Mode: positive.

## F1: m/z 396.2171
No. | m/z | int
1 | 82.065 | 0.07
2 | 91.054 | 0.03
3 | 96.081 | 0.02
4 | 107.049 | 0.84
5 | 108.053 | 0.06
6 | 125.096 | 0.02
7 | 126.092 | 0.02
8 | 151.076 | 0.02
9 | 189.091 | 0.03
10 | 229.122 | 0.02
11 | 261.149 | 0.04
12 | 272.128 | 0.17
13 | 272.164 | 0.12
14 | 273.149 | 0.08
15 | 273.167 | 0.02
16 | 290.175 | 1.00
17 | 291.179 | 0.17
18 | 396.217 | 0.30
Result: Ion C24H30NO4+, likely [M+H]+ of C24H29NO4; structure open. Estimated probability 0.98. RT = 3.1 min.
Fragment ions: 82.065 C5H8N+; 107.049 C7H7O+; 272.128 C16H18NO3+; 272.164 C17H22NO2+; 273.149 C17H21O3+; 290.175 C17H24NO3+; 396.217 C24H30NO4+ (precursor)

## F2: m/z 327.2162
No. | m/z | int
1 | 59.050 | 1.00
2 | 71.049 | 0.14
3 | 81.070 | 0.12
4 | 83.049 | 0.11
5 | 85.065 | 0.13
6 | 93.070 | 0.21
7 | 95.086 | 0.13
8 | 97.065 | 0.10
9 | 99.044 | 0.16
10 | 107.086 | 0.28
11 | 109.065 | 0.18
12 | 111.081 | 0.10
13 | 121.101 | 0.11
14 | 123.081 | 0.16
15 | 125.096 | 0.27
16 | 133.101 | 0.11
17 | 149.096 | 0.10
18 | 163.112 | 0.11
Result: Ion C18H31O5+, likely [M+H]+ of C18H30O5; structure open. Estimated probability 0.84. RT = 3.2 min.
Fragment ions: 59.050 C3H7O+; 71.049 C4H7O+; 81.070 C6H9+; 83.049 C5H7O+; 85.065 C5H9O+; 93.070 C7H9+; 95.086 C7H11+; 97.065 C6H9O+; 99.044 C5H7O2+; 107.086 C8H11+; 109.065 C7H9O+; 111.081 C7H11O+; 121.101 C9H13+; 123.081 C8H11O+; 125.096 C8H13O+; 133.101 C10H13+; 149.096 C10H13O+; 163.112 C11H15O+

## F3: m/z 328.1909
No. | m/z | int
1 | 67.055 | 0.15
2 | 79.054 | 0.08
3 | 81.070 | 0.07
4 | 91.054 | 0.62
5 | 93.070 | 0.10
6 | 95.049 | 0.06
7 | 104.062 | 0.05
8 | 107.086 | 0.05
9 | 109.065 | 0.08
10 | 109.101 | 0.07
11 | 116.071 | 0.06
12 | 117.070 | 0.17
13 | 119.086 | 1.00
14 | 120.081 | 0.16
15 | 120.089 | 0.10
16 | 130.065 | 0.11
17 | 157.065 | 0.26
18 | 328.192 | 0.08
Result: Ion formula C20H26NO3+; adduct and structure open. Estimated probability 1.00. RT = 2.6 min.
Fragment ions: 67.055 C5H7+; 79.054 C6H7+; 81.070 C6H9+; 91.054 C7H7+; 93.070 C7H9+; 95.049 C6H7O+; 107.086 C8H11+; 109.065 C7H9O+; 109.101 C8H13+; 117.070 C9H9+; 119.086 C9H11+; 157.065 C11H9O+; 328.192 C20H26NO3+ (precursor)

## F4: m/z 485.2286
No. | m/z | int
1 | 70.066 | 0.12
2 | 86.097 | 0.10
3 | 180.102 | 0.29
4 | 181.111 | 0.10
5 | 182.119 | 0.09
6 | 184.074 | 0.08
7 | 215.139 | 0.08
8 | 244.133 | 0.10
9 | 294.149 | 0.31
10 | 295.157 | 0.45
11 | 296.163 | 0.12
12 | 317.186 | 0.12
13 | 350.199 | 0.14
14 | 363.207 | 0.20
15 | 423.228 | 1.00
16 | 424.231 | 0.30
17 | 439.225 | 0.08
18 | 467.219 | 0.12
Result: Precursor ion composition C26H33N2O7+; no structure assigned. RT = 2.6 min.
Fragment ions: 70.066 C4H8N+; 86.097 C5H12N+; 180.102 C10H14NO2+; 182.119 C10H16NO2+; 215.139 C10H19N2O3+; 244.133 C15H18NO2+; 294.149 C19H20NO2+; 295.157 C19H21NO2+•; 317.186 C18H25N2O3+; 350.199 C22H26N2O2+•; 363.207 C23H27N2O2+; 423.228 C25H31N2O4+ loss of CH2O3; 439.225 C25H31N2O5+ loss of CH2O2; 467.219 C26H31N2O6+ loss of H2O

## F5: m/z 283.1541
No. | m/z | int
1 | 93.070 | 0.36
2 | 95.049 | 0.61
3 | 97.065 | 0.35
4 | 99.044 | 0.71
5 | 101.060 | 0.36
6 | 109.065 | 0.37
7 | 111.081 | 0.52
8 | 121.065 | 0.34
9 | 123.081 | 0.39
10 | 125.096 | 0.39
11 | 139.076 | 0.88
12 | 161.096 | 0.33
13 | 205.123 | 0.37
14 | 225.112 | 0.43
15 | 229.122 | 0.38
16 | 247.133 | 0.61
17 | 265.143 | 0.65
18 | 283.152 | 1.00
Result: Unassigned. RT = 2.7 min

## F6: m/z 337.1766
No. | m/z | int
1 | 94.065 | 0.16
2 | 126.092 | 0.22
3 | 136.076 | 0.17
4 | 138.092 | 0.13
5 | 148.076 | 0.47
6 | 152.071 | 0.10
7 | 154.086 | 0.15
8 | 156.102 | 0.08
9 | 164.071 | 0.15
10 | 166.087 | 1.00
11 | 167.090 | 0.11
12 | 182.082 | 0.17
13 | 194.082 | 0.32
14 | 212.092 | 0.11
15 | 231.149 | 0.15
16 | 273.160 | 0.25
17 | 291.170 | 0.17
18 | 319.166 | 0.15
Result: Ion C17H25N2O5+, likely [M+H]+ of C17H24N2O5; structure open. Estimated probability 0.84. RT = 3.0 min.
Fragment ions: 94.065 C6H8N+; 126.092 C7H12NO+; 136.076 C8H10NO+; 138.092 C8H12NO+; 148.076 C9H10NO+; 152.071 C8H10NO2+; 154.086 C8H12NO2+; 156.102 C8H14NO2+; 164.071 C9H10NO2+; 166.087 C9H12NO2+; 182.082 C9H12NO3+; 194.082 C10H12NO3+; 212.092 C10H14NO4+; 231.149 C14H19N2O+; 273.160 C16H21N2O2+ loss of CH2O2 + H2O; 291.170 C16H23N2O3+ loss of CH2O2; 319.166 C17H23N2O4+ loss of H2O

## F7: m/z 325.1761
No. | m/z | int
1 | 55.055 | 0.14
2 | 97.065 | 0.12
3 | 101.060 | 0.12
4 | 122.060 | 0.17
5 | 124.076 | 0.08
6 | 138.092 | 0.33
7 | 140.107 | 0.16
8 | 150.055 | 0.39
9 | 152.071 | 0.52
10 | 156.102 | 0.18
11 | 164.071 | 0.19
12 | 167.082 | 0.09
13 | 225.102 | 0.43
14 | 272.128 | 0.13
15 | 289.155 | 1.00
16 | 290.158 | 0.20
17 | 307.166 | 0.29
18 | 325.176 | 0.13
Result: Ion C16H25N2O5+, likely [M+H]+ of C16H24N2O5; structure open. Estimated probability 0.74. RT = 2.7 min.
Fragment ions: 55.055 C4H7+; 97.065 C6H9O+; 101.060 C5H9O2+; 122.060 C7H8NO+; 124.076 C7H10NO+; 138.092 C8H12NO+; 140.107 C8H14NO+; 150.055 C8H8NO2+; 152.071 C8H10NO2+; 156.102 C8H14NO2+; 164.071 C9H10NO2+; 167.082 C8H11N2O2+; 225.102 C14H13N2O+; 272.128 C16H18NO3+ loss of 2 H2O + NH3; 289.155 C16H21N2O3+ loss of 2 H2O; 307.166 C16H23N2O4+ loss of H2O; 325.176 C16H25N2O5+ (precursor)

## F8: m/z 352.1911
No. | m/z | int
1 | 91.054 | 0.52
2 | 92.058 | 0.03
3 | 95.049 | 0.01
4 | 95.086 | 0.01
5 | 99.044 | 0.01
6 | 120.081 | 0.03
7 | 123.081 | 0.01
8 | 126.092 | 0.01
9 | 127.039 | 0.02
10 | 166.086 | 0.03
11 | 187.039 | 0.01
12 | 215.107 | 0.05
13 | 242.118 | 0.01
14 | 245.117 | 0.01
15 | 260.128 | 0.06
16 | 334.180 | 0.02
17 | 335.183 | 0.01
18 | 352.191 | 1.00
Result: Ion formula C22H26NO3+; adduct and structure open. Class: Piperidines. Estimated probability 1.00. RT = 2.9 min.
Fragment ions: 91.054 C7H7+; 120.081 C8H10N+; 127.039 C6H7O3+; 166.086 C9H12NO2+; 215.107 C14H15O2+; 260.128 C15H18NO3+ loss of C7H8; 334.180 C22H24NO2+ loss of H2O; 352.191 C22H26NO3+ (precursor)

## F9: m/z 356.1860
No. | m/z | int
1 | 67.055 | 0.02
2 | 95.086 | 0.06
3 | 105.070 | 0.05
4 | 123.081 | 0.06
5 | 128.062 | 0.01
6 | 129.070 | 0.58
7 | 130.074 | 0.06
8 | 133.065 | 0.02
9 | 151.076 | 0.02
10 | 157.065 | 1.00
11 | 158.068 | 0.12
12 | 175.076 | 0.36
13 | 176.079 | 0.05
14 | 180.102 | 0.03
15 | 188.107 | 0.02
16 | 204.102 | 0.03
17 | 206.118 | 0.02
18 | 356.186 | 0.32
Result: Ion formula C21H26NO4+; adduct and structure open. Estimated probability 0.99. RT = 2.5 min.
Fragment ions: 95.086 C7H11+; 105.070 C8H9+; 123.081 C8H11O+; 129.070 C10H9+; 157.065 C11H9O+; 175.076 C11H11O2+; 356.186 C21H26NO4+ (precursor)

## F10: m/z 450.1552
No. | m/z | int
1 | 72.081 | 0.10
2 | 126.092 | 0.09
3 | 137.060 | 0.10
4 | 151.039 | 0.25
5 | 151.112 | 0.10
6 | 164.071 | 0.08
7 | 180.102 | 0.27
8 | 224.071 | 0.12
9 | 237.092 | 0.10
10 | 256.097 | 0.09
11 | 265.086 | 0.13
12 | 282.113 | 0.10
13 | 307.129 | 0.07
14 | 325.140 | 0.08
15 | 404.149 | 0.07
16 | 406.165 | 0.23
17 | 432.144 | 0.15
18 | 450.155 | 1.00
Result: Ion C25H24NO7+, likely [M+H]+ of C25H23NO7; structure open. Estimated probability 0.90. RT = 2.9 min.
Fragment ions: 72.081 C4H10N+; 126.092 C7H12NO+; 137.060 C8H9O2+; 151.039 C8H7O3+; 151.112 C10H15O+; 164.071 C9H10NO2+; 180.102 C10H14NO2+; 224.071 C14H10NO2+; 237.092 C16H13O2+; 256.097 C15H14NO3+; 265.086 C17H13O3+; 282.113 C17H16NO3+; 404.149 C24H22NO5+ loss of CH2O2; 406.165 C24H24NO5+ loss of CO2; 432.144 C25H22NO6+ loss of H2O; 450.155 C25H24NO7+ (precursor)

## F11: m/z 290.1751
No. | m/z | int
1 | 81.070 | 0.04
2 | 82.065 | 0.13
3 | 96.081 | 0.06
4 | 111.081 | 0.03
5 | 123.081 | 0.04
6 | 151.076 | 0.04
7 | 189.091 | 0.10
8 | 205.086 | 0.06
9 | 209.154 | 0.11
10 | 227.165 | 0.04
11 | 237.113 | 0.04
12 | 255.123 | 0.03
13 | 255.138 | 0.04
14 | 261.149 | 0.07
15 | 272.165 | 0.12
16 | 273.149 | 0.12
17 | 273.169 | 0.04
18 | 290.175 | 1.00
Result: Ion formula C17H24NO3+; adduct and structure open. Estimated probability 1.00. RT = 2.7 min.
Fragment ions: 81.070 C6H9+; 82.065 C5H8N+; 96.081 C6H10N+; 111.081 C7H11O+; 123.081 C8H11O+; 151.076 C9H11O2+; 189.091 C12H13O2+; 205.086 C12H13O3+ loss of C5H11N; 209.154 C13H21O2+ loss of C4H3NO; 255.138 C17H19O2+ loss of H2O + NH3; 261.149 C16H21O3+ loss of CH3N; 272.165 C17H22NO2+ loss of H2O; 273.149 C17H21O3+ loss of NH3; 290.175 C17H24NO3+ (precursor)

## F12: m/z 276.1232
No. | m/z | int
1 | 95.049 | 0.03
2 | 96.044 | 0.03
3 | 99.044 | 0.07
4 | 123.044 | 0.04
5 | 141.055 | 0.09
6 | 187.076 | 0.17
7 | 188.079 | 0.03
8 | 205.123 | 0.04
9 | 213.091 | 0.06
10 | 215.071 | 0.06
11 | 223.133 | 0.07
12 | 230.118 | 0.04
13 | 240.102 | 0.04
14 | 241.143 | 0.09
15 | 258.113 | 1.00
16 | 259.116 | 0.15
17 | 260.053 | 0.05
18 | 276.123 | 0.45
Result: Ion C15H18NO4+, likely [M+H]+ of C15H17NO4; structure open. Estimated probability 0.95. RT = 2.6 min.
Fragment ions: 99.044 C5H7O2+; 141.055 C7H9O3+; 187.076 C12H11O2+ loss of C3H7NO2; 213.091 C14H13O2+ loss of CH5NO2; 215.071 C13H11O3+ loss of C2H7NO; 230.118 C14H16NO2+ loss of CH2O2; 258.113 C15H16NO3+ loss of H2O; 276.123 C15H18NO4+ (precursor)

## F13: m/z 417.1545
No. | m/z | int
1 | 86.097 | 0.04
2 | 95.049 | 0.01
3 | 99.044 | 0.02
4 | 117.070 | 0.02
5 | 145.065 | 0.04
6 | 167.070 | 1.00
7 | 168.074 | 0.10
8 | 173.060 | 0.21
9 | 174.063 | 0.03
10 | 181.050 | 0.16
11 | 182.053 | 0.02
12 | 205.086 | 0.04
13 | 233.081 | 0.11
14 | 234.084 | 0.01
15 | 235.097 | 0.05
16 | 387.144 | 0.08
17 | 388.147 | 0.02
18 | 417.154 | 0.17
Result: Ion formula C22H25O8+; adduct and structure open. Estimated probability 0.99. RT = 3.1 min.
Fragment ions: 145.065 C10H9O+; 167.070 C9H11O3+; 173.060 C11H9O2+; 181.050 C9H9O4+; 205.086 C12H13O3+; 233.081 C13H13O4+; 235.097 C13H15O4+; 387.144 C21H23O7+ loss of CH2O; 417.154 C22H25O8+ (precursor)
Chance of each structure for C22H26O9 [M+H-H2O]+: Ciwujiatone, COc1cc(C(=O)C2COC(c3cc(OC)c(O)c(OC)c3)C2CO)cc(OC)c1O, p=34%; not listed, p=66%

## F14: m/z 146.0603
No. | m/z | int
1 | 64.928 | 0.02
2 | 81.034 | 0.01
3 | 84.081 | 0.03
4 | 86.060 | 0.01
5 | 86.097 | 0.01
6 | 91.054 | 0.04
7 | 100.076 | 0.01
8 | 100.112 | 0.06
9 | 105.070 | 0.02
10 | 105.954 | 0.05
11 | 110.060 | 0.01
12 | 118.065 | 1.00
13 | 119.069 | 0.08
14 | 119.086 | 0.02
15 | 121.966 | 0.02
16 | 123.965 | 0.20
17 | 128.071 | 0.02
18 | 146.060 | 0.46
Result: Ion formula C9H8NO+; adduct and structure open. Class: Indoles and derivatives. Estimated probability 1.00. RT = 3.0 min.
Fragment ions: 118.065 C8H8N+ loss of CO; 146.060 C9H8NO+ (precursor)

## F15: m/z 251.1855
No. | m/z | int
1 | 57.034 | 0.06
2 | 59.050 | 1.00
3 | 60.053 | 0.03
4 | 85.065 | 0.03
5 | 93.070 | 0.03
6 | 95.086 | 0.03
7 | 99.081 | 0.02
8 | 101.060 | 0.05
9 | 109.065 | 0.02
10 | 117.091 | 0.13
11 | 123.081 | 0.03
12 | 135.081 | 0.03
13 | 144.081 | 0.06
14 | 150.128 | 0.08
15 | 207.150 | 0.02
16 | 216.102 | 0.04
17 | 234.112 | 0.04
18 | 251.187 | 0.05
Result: Ion C12H27O5+, likely [M+H]+ of C12H26O5; structure open. Class: Organooxygen compounds. Estimated probability 0.96. RT = 2.8 min.
Fragment ions: 57.034 C3H5O+; 59.050 C3H7O+; 101.060 C5H9O2+; 117.091 C6H13O2+; 251.187 C12H27O5+ (precursor)
Chance of each structure for C12H26O5 [M+H]+: Tetrapropylene glycol, CC(O)COC(C)COC(C)COC(C)CO, p=48%; CC(O)COCC(C)OC(C)COCC(C)O, p=5%; 1-[2-[2-(2-hydroxypropoxy)propoxy]propoxy]propan-2-ol, CC(O)COCC(C)OCC(C)OCC(C)O, p=4%; CC(O)COC(C)COCC(C)OCC(C)O, p=4%; not listed, p=39%

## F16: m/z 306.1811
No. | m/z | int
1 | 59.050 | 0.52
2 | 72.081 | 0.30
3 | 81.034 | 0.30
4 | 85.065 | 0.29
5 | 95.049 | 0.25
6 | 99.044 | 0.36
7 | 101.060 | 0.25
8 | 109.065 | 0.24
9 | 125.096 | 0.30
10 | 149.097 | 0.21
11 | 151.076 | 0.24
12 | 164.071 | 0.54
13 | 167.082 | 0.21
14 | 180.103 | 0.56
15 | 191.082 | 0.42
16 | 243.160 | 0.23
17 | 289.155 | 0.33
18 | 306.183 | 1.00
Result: Ion formula probably C16H24N3O3+. Estimated probability 0.52. RT = 2.7 min.
Fragment ions: 59.050 C3H7O+; 72.081 C4H10N+; 81.034 C5H5O+; 85.065 C5H9O+; 95.049 C6H7O+; 99.044 C5H7O2+; 101.060 C5H9O2+; 109.065 C7H9O+; 125.096 C8H13O+; 149.097 C10H13O+; 151.076 C9H11O2+; 164.071 C9H10NO2+; 167.082 C8H11N2O2+; 180.103 C10H14NO2+; 191.082 C10H11N2O2+; 289.155 C16H21N2O3+ loss of NH3; 306.183 C16H24N3O3+ (precursor)

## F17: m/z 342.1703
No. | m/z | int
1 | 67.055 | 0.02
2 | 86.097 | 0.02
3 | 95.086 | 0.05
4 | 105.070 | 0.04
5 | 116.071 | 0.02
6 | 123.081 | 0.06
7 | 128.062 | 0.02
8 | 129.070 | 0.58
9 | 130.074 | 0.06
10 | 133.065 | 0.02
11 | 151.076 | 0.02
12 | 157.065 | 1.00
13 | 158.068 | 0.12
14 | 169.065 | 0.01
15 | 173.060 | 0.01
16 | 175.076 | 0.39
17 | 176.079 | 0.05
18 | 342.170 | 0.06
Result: Ion formula C20H24NO4+; adduct and structure open. Estimated probability 0.97. RT = 2.5 min.
Fragment ions: 95.086 C7H11+; 123.081 C8H11O+; 129.070 C10H9+; 157.065 C11H9O+; 175.076 C11H11O2+; 342.170 C20H24NO4+ (precursor)

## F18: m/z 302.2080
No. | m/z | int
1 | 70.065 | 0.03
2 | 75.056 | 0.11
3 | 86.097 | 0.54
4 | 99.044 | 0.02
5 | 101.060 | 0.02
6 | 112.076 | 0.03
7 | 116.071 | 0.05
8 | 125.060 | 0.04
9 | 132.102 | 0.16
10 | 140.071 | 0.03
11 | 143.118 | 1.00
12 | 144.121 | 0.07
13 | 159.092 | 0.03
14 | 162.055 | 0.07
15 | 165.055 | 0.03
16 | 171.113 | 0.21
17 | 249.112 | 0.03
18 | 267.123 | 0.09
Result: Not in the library, but it fragments like ValylIsoleucine (CCC(C)C(NC(=O)C(N)C(C)C)C(=O)O) offset by +71.0371 = +C3H5NO. 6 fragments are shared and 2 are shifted. So [M+H]+ of C14H27N3O4. Treat the relationship as a lead only. RT = 2.6 min.
Fragment ions: 70.065 C4H8N+; 86.097 C5H12N+; 116.071 C5H10NO2+; 132.102 C6H14NO2+; 143.118 C7H15N2O+

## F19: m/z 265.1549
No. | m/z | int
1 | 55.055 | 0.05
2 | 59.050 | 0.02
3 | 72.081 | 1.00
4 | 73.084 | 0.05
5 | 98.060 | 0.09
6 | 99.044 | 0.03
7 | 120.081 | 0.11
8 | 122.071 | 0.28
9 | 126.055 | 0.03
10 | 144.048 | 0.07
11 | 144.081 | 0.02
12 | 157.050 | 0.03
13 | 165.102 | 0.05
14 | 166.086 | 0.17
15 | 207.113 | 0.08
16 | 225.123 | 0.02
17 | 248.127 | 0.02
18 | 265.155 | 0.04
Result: [M+H]+ of C14H20N2O3. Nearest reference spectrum Valylphenylalanine, CC(C)C(N)C(=O)NC(Cc1ccccc1)C(=O)O; the fit is partial, so an isomer is as likely. Class: Carboxylic acids and derivatives. RT = 2.7 min.
Fragment ions: 55.055 C4H7+; 72.081 C4H10N+; 120.081 C8H10N+; 166.086 C9H12NO2+ loss of C5H9NO; 265.155 C14H21N2O3+ (precursor)

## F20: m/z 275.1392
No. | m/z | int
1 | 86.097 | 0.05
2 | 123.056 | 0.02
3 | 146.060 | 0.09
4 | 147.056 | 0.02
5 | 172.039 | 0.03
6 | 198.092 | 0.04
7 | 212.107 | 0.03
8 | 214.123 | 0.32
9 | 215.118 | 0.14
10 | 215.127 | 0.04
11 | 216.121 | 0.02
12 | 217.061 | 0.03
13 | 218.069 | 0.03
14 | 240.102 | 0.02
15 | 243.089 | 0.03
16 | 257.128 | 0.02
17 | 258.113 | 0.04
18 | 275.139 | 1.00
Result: Ion C15H19N2O3+, likely [M+H]+ of C15H18N2O3; structure open. Estimated probability 0.84. RT = 2.9 min.
Fragment ions: 86.097 C5H12N+; 123.056 C6H7N2O+; 146.060 C9H8NO+; 147.056 C8H7N2O+; 172.039 C10H6NO2+; 198.092 C13H12NO+ loss of C2H7NO2; 212.107 C14H14NO+ loss of CH5NO2; 214.123 C14H16NO+ loss of CH3NO2; 215.118 C13H15N2O+ loss of C2H4O2; 217.061 C11H9N2O3+ loss of C4H10; 240.102 C15H14NO2+ loss of H2O + NH3; 257.128 C15H17N2O2+ loss of H2O; 258.113 C15H16NO3+ loss of NH3; 275.139 C15H19N2O3+ (precursor)

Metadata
Sample origin: Homo sapiens
Mass spectrometer: Q Exactive
Study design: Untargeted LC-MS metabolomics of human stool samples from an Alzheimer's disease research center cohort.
This injection: material: stool
Dataset: U19 Stanford ADRC Samples
